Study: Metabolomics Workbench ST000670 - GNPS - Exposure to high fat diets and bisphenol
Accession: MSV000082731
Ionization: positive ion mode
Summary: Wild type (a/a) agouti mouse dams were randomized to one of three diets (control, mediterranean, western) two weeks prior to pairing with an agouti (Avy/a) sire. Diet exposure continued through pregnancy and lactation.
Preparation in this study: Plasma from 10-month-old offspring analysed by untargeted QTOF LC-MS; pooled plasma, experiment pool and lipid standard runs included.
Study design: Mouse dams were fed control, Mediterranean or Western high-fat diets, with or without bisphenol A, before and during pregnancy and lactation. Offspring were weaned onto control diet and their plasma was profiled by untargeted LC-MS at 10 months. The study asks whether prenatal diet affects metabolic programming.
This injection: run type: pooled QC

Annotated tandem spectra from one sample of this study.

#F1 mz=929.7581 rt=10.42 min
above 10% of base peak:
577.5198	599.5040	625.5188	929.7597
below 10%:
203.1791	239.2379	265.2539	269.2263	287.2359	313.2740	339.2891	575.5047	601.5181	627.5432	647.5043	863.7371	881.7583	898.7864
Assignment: Ion formula probably C59H102NaO6+.
Peaks:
  313.2740: C19H37O3+
  929.7597: C59H102NaO6+ precursor

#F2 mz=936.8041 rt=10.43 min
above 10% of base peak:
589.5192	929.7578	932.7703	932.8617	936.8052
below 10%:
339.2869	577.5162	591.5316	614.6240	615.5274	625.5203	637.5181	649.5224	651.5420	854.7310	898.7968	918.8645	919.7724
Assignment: [M+NH4]+ of TG 57:7, C60H102O6 (rule-based lipid annotation).
Peaks:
  589.5192: C38H69O4+
  591.5316: C38H71O4+
  936.8052: C60H106NO6+ precursor

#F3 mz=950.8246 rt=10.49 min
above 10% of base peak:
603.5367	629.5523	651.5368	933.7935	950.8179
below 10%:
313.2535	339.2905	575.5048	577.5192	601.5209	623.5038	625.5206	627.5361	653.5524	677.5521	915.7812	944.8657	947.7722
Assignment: Likely formula C61H104O6 ([M+NH4]+, ion C61H108NO6+). Confidence 0.98.
Peaks:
  313.2535: C22H33O+
  339.2905: C21H39O3+
  575.5048: C37H67O4+
  577.5192: C37H69O4+
  601.5209: C39H69O4+
  603.5367: C39H71O4+
  623.5038: C41H67O4+
  625.5206: C41H69O4+
  627.5361: C41H71O4+
  629.5523: C41H73O4+
  651.5368: C43H71O4+
  653.5524: C43H73O4+
  677.5521: C45H73O4+
  933.7935: C61H105O6+ loss of NH3
  950.8179: C61H108NO6+ precursor

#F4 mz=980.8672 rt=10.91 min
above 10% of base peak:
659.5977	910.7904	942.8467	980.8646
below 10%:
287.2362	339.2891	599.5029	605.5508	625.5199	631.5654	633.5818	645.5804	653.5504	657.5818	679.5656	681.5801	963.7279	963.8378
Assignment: The ion is C63H114NO6+. Confidence 0.99.
Peaks:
  287.2362: C20H31O+
  339.2891: C21H39O3+
  599.5029: C39H67O4+
  605.5508: C39H73O4+
  625.5199: C41H69O4+
  631.5654: C41H75O4+
  633.5818: C41H77O4+
  645.5804: C42H77O4+
  653.5504: C43H73O4+
  657.5818: C43H77O4+
  659.5977: C43H79O4+
  679.5656: C45H75O4+
  681.5801: C45H77O4+
  910.7904: C58H104NO6+ loss of C5H10
  942.8467: C60H112NO6+ loss of C3H2
  963.8378: C63H111O6+ loss of NH3
  980.8646: C63H114NO6+ precursor

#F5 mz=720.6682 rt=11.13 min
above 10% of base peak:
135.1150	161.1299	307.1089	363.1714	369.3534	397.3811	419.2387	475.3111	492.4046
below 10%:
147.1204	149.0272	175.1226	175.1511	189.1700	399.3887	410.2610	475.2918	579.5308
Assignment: Lipid: CE 22:3 (C49H82O2, [M+NH4]+).
Peaks:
  369.3534: C27H45+
  397.3811: C29H49+

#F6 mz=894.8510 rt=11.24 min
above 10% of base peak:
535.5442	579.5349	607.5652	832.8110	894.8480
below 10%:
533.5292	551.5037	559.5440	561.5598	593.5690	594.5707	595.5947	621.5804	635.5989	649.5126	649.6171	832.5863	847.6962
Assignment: The ion is C56H112NO6+. Likely class: Glycerolipids. Confidence 1.00.
Peaks:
  535.5442: C36H71O2+
  579.5349: C37H71O4+
  607.5652: C39H75O4+
  832.8110: C54H106NO4+ loss of C2H6O2
  894.8480: C56H112NO6+ precursor

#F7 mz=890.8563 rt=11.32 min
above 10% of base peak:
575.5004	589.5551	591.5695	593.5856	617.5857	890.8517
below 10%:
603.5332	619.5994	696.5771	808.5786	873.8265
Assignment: The ion is C57H112NO5+. Likely class: Glycerolipids. Confidence 0.99.
Peaks:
  589.5551: C39H73O3+
  591.5695: C39H75O3+
  593.5856: C39H77O3+
  617.5857: C41H77O3+
  873.8265: C57H109O5+ loss of NH3
  890.8517: C57H112NO5+ precursor

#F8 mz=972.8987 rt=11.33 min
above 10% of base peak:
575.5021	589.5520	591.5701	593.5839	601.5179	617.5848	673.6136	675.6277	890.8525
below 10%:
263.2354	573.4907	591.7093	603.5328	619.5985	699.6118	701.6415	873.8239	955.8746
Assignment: The ion is C62H118NO6+. Confidence 0.96.
Peaks:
  575.5021: C37H67O4+
  589.5520: C39H73O3+
  591.5701: C39H75O3+
  593.5839: C39H77O3+
  601.5179: C39H69O4+
  603.5328: C39H71O4+
  617.5848: C41H77O3+
  673.6136: C44H81O4+
  675.6277: C44H83O4+
  873.8239: C57H109O5+ loss of C5H9NO
  890.8525: C57H112NO5+ loss of C5H6O
  955.8746: C62H115O6+ loss of NH3

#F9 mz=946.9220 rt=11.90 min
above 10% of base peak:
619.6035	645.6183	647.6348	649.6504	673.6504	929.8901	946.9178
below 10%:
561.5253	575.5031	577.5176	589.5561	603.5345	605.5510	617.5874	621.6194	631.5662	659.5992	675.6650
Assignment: Ion formula probably C61H120NO5+.
Peaks:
  617.5874: C41H77O3+
  619.6035: C41H79O3+
  645.6183: C43H81O3+
  647.6348: C43H83O3+
  649.6504: C43H85O3+
  673.6504: C45H85O3+
  929.8901: C61H117O5+ loss of NH3
  946.9178: C61H120NO5+ precursor

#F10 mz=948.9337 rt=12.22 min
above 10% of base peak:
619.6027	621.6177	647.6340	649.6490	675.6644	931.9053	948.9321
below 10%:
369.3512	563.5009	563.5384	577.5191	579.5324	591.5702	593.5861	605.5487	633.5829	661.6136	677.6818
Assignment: Ion formula probably C61H122NO5+.
Peaks:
  369.3512: C27H45+
  591.5702: C39H75O3+
  593.5861: C39H77O3+
  619.6027: C41H79O3+
  621.6177: C41H81O3+
  647.6340: C43H83O3+
  649.6490: C43H85O3+
  675.6644: C45H87O3+
  931.9053: C61H119O5+ loss of NH3
  948.9321: C61H122NO5+ precursor
